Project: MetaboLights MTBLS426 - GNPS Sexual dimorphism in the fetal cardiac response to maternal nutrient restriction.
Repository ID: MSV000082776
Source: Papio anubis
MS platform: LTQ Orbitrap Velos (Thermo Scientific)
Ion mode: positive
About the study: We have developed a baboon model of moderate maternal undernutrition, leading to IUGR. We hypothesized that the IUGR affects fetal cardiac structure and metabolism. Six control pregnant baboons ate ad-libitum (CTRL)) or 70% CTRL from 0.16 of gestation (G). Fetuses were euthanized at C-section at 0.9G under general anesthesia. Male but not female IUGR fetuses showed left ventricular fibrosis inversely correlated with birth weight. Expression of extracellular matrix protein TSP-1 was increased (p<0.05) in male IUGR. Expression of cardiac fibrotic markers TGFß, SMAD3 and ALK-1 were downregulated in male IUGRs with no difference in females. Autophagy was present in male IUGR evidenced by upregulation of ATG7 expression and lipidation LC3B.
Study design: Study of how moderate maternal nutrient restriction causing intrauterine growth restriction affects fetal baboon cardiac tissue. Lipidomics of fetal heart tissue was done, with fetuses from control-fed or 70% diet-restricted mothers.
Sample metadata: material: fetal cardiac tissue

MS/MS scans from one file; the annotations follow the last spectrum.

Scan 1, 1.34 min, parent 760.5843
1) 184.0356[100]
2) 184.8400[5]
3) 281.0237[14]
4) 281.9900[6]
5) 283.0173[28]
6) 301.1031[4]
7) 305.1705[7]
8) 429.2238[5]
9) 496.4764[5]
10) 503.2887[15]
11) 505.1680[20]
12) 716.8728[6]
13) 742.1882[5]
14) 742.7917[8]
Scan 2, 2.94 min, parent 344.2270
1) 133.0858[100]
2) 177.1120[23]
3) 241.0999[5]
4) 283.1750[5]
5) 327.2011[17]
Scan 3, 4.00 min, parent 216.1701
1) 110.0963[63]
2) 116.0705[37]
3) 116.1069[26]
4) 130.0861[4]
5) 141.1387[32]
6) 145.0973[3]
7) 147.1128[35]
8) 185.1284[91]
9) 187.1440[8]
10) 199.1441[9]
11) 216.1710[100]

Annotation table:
1 (760.5843): Composition C42H83NO8P+; not identified further. Class: Glycerophospholipids.
Peak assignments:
184.0356: C4H11NO5P+
301.1031: C10H22O8P+
2 (344.2270): [M+NH4]+ of C14H30O8: heptaethylene glycol, OCCOCCOCCOCCOCCOCCOCCO. Class: Organooxygen compounds. (p = 0.99).
Candidates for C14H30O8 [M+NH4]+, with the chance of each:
heptaethylene glycol, OCCOCCOCCOCCOCCOCCOCCO, p=99%
not listed, p=1%
Peak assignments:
133.0858: C6H13O3+ (piece *CCOCCOCCO)
177.1120: C8H17O4+ (piece *CCOCCOCCOCCO)
283.1750: C12H27O7+ (piece *OCCOCCOCCOCCOCCOCCO)
327.2011: C14H31O8+
3 (216.1701): C10H22N3O2+; most likely C10H21N3O2 as [M+H]+. No structure assigned. Class: Carboxylic acids and derivatives. (p = 0.81).
Peak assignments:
110.0963: C7H12N+
116.0705: C5H10NO2+
116.1069: C6H14NO+
130.0861: C6H12NO2+
141.1387: C8H17N2+
147.1128: C6H15N2O2+
185.1284: C9H17N2O2+
187.1440: C9H19N2O2+
199.1441: C10H19N2O2+
216.1710: C10H22N3O2+ (precursor)
